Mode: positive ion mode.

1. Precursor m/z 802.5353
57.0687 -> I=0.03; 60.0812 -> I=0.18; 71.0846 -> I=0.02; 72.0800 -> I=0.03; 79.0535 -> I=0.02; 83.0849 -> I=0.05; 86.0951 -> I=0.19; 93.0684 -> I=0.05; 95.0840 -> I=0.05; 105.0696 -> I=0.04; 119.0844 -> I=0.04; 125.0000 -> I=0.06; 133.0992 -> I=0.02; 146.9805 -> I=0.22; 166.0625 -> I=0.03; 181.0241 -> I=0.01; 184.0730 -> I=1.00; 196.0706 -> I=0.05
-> The ion is C44H78NNaO8P+. Class: Glycerophospholipids. Another ion of the same compound would help confirm this. tR 724 s.
Assigned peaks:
  105.0696 C8H9+
  83.0849 C6H11+
  60.0812 C3H10N+

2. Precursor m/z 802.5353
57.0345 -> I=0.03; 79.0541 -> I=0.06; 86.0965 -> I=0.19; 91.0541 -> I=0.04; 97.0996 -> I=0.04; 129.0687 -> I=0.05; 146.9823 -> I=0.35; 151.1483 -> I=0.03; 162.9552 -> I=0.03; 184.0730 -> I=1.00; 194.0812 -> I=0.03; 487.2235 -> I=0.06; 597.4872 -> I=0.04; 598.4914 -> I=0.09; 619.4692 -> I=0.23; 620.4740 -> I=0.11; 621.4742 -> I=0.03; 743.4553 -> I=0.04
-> The ion is C44H78NNaO8P+. Class: Glycerophospholipids. tR 716 s.
Assigned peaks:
  620.4740 C35H68NNaO4P+ loss of C9H10O4
  598.4914 C33H70NNaO4P+
  487.2235 C25H37NaO6P+
  146.9823 C2H5NaO4P+
  91.0541 C7H7+
  86.0965 C5H12N+
  79.0541 C6H7+

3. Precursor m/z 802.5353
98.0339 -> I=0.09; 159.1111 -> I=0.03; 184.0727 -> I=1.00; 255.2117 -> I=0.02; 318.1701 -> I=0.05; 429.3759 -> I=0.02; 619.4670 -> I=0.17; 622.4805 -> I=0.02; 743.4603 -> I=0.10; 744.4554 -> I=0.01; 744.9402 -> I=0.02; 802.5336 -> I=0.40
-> The ion is C44H78NNaO8P+. Class: Glycerophospholipids. Another ion of the same compound would help confirm this. tR 725 s.
Assigned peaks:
  802.5336 C44H78NNaO8P+ precursor
  743.4603 C41H69NaO8P+ loss of C3H9N
  318.1701 C18H24NO4+

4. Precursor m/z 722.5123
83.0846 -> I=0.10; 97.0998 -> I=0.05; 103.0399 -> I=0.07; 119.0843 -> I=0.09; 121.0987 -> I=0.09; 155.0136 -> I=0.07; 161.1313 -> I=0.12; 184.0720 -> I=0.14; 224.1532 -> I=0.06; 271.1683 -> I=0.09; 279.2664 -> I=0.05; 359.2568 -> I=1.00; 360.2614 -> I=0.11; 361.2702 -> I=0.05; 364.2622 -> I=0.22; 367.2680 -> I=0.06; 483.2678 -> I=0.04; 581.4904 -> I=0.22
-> The ion is C41H73NO7P+. Class: Glycerophospholipids. tR 719 s.
Assigned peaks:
  359.2568 C23H35O3+
  103.0399 C4H7O3+
  83.0846 C6H11+

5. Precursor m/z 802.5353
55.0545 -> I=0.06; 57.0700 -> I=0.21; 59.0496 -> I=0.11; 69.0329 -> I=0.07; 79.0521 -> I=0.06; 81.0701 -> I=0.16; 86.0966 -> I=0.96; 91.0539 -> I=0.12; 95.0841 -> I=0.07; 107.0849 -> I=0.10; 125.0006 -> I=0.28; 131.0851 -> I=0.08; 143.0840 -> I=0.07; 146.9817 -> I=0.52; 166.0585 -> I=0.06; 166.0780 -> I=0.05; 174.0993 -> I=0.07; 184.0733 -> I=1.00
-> The ion is C44H78NNaO8P+. Class: Glycerophospholipids. tR 718 s.
Assigned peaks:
  146.9817 C2H5NaO4P+
  131.0851 C10H11+
  107.0849 C8H11+
  91.0539 C7H7+
  86.0966 C5H12N+
  81.0701 C6H9+
  69.0329 C4H5O+
  59.0496 C3H7O+
  57.0700 C4H9+
  55.0545 C4H7+

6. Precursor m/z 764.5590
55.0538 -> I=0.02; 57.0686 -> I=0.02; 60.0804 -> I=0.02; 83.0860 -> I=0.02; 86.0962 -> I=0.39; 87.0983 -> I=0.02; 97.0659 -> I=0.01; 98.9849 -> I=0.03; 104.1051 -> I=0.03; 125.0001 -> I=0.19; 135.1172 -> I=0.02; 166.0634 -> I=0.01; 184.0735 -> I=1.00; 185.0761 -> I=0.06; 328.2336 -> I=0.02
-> [M+H]+ of PC O-36:6, C44H78NO7P (rule-based lipid annotation). tR 715 s.
Assigned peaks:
  125.0001 C2H6O4P+
  86.0962 C5H12N+

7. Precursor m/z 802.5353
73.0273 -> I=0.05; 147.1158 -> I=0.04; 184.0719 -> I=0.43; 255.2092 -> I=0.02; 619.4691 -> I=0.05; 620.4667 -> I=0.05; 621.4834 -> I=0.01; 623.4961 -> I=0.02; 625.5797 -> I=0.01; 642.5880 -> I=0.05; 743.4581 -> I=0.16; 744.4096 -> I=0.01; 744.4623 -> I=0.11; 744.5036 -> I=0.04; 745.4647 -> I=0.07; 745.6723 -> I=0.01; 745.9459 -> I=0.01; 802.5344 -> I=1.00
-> The ion is C44H78NNaO8P+. Class: Glycerophospholipids. Another ion of the same compound would help confirm this. tR 712 s.
Assigned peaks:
  802.5344 C44H78NNaO8P+ precursor
  745.4647 C40H69NNaO8P+•
  743.4581 C41H69NaO8P+ loss of C3H9N
  147.1158 C11H15+

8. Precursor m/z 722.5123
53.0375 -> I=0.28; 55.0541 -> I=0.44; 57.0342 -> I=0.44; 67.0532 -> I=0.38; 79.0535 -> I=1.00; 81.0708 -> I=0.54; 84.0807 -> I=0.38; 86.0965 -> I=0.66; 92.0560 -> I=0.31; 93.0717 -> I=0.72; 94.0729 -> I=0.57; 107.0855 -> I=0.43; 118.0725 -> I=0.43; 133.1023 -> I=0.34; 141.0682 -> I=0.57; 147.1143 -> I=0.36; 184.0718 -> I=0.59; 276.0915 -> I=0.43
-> Best ion formula, uncertain: C41H73NO7P+. Class: Glycerophospholipids. tR 723 s.
Assigned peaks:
  276.0915 C15H17O3P+•
  141.0682 C4H14O3P+
  107.0855 C8H11+
  86.0965 C5H12N+
  84.0807 C5H10N+
  81.0708 C6H9+
  79.0535 C6H7+
  57.0342 C3H5O+
  55.0541 C4H7+

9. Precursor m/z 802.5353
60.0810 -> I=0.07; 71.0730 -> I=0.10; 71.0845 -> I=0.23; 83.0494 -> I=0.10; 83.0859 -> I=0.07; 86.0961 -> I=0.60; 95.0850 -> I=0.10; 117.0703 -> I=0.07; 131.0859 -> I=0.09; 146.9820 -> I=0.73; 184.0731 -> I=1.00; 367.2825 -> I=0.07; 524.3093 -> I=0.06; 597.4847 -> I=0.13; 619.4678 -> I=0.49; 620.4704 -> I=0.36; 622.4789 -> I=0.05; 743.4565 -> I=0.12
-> The ion is C44H78NNaO8P+. Class: Glycerophospholipids. tR 713 s.
Assigned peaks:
  524.3093 C26H48NNaO6P+
  146.9820 C2H5NaO4P+
  131.0859 C10H11+
  117.0703 C9H9+
  95.0850 C7H11+
  86.0961 C5H12N+
  83.0859 C6H11+
  83.0494 C5H7O+
  60.0810 C3H10N+

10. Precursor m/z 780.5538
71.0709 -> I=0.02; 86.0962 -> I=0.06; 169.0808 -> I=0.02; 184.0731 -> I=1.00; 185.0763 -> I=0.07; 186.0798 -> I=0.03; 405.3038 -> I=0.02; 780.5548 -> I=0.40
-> Level 3: PC 36:5 | C44H78NO8P | [M+H]+. Sum composition; the individual chains are not resolved. tR 716 s.
Assigned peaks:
  780.5548 C44H79NO8P+ precursor
  86.0962 C5H12N+

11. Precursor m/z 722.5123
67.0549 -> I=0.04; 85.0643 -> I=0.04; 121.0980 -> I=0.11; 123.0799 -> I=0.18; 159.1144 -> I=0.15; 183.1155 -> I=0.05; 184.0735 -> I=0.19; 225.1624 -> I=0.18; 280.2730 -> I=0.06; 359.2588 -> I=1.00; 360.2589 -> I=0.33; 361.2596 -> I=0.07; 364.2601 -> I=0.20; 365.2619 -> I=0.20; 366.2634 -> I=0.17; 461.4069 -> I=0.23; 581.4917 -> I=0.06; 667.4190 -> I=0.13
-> The ion is C41H73NO7P+. tR 724 s.
Assigned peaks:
  581.4917 C39H65O3+ loss of C2H8NO4P
  366.2634 C21H36NO4+
  364.2601 C18H39NO4P+
  359.2588 C23H35O3+
  123.0799 C8H11O+
  85.0643 C5H9O+
  67.0549 C5H7+

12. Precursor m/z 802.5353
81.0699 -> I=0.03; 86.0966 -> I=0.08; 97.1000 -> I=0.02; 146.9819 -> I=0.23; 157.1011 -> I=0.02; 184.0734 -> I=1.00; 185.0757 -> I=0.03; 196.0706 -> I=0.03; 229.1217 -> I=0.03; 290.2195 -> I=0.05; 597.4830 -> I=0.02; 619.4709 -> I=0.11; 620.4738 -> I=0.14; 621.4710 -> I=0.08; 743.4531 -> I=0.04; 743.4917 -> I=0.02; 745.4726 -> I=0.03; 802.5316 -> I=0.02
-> The ion is C44H78NNaO8P+. tR 724 s.
Assigned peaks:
  802.5316 C44H78NNaO8P+ precursor
  146.9819 C2H5NaO4P+
  86.0966 C5H12N+

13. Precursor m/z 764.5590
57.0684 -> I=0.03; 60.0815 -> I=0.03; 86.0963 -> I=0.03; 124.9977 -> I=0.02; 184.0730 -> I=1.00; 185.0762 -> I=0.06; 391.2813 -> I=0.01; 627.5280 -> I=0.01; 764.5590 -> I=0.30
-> Lipid: PC O-36:6 (C44H78NO7P, [M+H]+). Only the total of carbons and double bonds is known. tR 718 s.

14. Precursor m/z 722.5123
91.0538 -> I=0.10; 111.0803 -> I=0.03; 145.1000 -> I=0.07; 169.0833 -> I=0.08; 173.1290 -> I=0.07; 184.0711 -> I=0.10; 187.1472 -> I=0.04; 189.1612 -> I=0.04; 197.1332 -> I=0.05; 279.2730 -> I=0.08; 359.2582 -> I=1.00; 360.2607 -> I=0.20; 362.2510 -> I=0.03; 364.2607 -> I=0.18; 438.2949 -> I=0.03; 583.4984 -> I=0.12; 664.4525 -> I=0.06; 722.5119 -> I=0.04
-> The ion is C41H73NO7P+. Class: Glycerophospholipids. tR 722 s.
Assigned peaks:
  722.5119 C41H73NO7P+ precursor
  364.2607 C18H39NO4P+
  359.2582 C23H35O3+
  197.1332 C15H17+
  91.0538 C7H7+

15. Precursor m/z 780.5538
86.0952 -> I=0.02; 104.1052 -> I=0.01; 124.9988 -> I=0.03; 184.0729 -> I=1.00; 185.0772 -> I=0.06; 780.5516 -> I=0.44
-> Level 3: PC 36:5 | C44H78NO8P | [M+H]+. Sum composition; the individual chains are not resolved. tR 714 s.

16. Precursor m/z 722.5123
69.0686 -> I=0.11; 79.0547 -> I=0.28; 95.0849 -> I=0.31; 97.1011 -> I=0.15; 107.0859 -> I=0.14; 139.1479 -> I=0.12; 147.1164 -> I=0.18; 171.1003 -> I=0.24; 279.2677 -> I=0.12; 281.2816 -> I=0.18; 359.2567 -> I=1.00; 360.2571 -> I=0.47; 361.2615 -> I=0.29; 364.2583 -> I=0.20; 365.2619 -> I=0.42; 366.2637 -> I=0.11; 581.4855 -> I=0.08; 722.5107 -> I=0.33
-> The ion is C41H73NO7P+. Class: Glycerophospholipids. tR 723 s.
Assigned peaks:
  722.5107 C41H73NO7P+ precursor
  359.2567 C23H35O3+
  279.2677 C19H35O+
  147.1164 C11H15+
  139.1479 C10H19+
  107.0859 C8H11+
  97.1011 C7H13+
  95.0849 C7H11+
  79.0547 C6H7+

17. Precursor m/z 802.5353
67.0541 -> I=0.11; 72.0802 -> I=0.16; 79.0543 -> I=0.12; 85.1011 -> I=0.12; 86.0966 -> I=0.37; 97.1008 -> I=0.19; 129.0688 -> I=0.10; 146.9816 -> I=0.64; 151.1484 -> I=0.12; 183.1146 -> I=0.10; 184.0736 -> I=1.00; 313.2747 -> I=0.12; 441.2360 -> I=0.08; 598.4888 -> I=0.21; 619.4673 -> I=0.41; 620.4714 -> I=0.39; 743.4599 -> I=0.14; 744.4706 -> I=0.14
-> The ion is C44H78NNaO8P+. tR 712 s.
Assigned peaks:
  744.4706 C41H70NaO8P+•
  743.4599 C41H69NaO8P+ loss of C3H9N
  313.2747 C19H37O3+
  151.1484 C11H19+
  146.9816 C2H5NaO4P+
  129.0688 C10H9+
  97.1008 C7H13+
  86.0966 C5H12N+
  85.1011 C6H13+
  79.0543 C6H7+
  72.0802 C4H10N+
  67.0541 C5H7+

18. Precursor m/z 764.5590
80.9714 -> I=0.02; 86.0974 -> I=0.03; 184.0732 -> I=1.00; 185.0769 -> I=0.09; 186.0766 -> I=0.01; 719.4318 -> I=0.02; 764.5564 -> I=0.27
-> Lipid: PC O-36:6 (C44H78NO7P, [M+H]+). Sum composition; the individual chains are not resolved. tR 716 s.

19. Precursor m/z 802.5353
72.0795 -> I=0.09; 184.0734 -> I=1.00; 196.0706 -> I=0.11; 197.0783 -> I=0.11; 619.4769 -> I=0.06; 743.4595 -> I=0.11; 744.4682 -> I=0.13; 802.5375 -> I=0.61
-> The ion is C44H78NNaO8P+. Class: Glycerophospholipids. Another ion of the same compound would help confirm this. tR 724 s.
Assigned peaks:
  802.5375 C44H78NNaO8P+ precursor
  744.4682 C41H70NaO8P+•
  743.4595 C41H69NaO8P+ loss of C3H9N
  197.0783 C8H14NaO4+

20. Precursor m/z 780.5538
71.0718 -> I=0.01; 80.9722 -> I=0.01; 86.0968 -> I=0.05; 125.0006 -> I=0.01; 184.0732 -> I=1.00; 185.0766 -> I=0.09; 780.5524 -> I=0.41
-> [M+H]+ of PC 36:5, C44H78NO8P (rule-based lipid annotation). Only the total of carbons and double bonds is known. tR 721 s.
Assigned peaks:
  780.5524 C44H79NO8P+ precursor
  86.0968 C5H12N+

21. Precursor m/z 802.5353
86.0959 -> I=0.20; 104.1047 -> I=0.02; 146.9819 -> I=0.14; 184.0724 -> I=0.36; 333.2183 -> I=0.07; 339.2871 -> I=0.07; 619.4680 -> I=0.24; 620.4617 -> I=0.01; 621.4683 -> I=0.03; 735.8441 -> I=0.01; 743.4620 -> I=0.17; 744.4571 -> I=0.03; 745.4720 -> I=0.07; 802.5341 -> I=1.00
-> The ion is C44H78NNaO8P+. tR 714 s.
Assigned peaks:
  802.5341 C44H78NNaO8P+ precursor
  744.4571 C40H68NNaO8P+ loss of C4H10
  743.4620 C41H69NaO8P+ loss of C3H9N
  339.2871 C19H40NaO3+
  146.9819 C2H5NaO4P+
  86.0959 C5H12N+

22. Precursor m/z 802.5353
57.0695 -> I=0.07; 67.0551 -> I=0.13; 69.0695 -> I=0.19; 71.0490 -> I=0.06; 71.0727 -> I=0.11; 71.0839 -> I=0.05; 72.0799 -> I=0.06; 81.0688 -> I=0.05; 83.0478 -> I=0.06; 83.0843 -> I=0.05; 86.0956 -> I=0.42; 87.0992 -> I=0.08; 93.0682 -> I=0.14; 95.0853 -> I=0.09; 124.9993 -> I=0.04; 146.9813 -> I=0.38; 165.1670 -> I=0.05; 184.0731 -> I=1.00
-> The ion is C44H78NNaO8P+. Class: Glycerophospholipids. tR 712 s.
Assigned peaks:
  146.9813 C2H5NaO4P+
  95.0853 C7H11+
  86.0956 C5H12N+
  72.0799 C4H10N+
  71.0490 C4H7O+
  69.0695 C5H9+
  67.0551 C5H7+
  57.0695 C4H9+

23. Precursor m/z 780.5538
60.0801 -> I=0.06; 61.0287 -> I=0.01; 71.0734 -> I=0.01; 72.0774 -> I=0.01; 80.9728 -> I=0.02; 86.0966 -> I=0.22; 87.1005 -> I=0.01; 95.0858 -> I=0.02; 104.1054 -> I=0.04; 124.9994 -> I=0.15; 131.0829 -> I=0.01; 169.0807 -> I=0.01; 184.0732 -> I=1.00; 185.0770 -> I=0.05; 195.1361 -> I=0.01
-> [M+H]+ of PC 36:5, C44H78NO8P (rule-based lipid annotation). Only the total of carbons and double bonds is known. tR 721 s.
Assigned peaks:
  124.9994 C2H6O4P+
  86.0966 C5H12N+
  60.0801 C3H10N+

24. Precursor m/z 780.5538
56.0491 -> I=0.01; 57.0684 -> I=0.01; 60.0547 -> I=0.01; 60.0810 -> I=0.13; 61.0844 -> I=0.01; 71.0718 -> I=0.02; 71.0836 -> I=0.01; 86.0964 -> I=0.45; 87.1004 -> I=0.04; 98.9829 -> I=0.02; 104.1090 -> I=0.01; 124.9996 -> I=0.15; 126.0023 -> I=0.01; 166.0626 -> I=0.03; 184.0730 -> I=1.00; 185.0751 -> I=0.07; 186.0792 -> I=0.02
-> Fragments are those of a phosphatidylcholine. Mass fits PC 36:5, C44H78NO8P, as [M+H]+. tR 714 s.
Assigned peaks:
  124.9996 C2H6O4P+
  86.0964 C5H12N+
  60.0810 C3H10N+

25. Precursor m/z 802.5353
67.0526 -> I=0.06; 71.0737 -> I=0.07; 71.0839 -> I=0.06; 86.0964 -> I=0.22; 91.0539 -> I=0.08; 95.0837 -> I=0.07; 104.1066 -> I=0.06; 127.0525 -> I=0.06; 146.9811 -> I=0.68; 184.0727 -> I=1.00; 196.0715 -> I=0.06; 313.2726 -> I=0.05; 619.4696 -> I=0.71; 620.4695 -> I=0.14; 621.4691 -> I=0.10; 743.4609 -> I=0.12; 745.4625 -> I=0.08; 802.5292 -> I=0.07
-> The ion is C44H78NNaO8P+. Class: Glycerophospholipids. tR 714 s.
Assigned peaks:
  802.5292 C44H78NNaO8P+ precursor
  743.4609 C41H69NaO8P+ loss of C3H9N
  313.2726 C19H37O3+
  146.9811 C2H5NaO4P+
  104.1066 C5H14NO+
  91.0539 C7H7+
  86.0964 C5H12N+

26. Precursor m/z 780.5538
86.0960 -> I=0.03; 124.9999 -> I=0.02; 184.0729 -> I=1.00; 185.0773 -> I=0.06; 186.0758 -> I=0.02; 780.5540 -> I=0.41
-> Fragments are those of a phosphatidylcholine. Mass fits PC 36:5, C44H78NO8P, as [M+H]+. Only the total of carbons and double bonds is known. tR 713 s.

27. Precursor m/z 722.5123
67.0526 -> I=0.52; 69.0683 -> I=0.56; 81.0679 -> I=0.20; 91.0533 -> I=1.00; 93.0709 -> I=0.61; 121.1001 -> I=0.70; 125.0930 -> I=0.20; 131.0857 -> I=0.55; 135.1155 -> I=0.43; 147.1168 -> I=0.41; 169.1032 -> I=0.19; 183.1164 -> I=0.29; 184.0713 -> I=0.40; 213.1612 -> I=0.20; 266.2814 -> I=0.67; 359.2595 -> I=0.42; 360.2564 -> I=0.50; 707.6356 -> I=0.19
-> The ion is C41H73NO7P+. Class: Glycerophospholipids. tR 723 s.
Assigned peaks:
  359.2595 C23H35O3+
  183.1164 C14H15+
  147.1168 C11H15+
  131.0857 C10H11+
  121.1001 C9H13+
  91.0533 C7H7+

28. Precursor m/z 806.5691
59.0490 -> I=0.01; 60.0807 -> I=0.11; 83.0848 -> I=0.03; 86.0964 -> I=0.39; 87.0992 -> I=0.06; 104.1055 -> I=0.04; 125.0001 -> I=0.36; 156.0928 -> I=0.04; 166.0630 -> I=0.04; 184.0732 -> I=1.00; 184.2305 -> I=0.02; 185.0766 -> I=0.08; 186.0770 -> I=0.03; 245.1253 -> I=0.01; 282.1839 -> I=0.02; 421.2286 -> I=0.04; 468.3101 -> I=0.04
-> Level 3: PC 38:6 | C46H80NO8P | [M+H]+. Only the total of carbons and double bonds is known. tR 713 s.
Assigned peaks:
  125.0001 C2H6O4P+
  86.0964 C5H12N+
  60.0807 C3H10N+

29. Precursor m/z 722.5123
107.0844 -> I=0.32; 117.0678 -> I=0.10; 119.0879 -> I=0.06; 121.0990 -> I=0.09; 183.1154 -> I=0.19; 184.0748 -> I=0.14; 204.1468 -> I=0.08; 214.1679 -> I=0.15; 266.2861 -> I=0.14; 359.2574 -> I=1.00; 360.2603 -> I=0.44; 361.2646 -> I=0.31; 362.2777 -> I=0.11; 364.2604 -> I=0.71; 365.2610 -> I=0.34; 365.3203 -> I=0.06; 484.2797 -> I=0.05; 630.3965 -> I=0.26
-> The ion is C41H73NO7P+. tR 711 s.
Assigned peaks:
  484.2797 C25H43NO6P+
  365.3203 C27H41+
  364.2604 C18H39NO4P+
  359.2574 C23H35O3+

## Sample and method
Sample origin: Tunicata
Instrument: 6545 Q-TOF LC/MS
Preparation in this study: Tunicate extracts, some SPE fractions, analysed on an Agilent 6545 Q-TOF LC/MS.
This injection: material: tunicate; method: Agilent 6545 Q-TOF LC/MS
Title: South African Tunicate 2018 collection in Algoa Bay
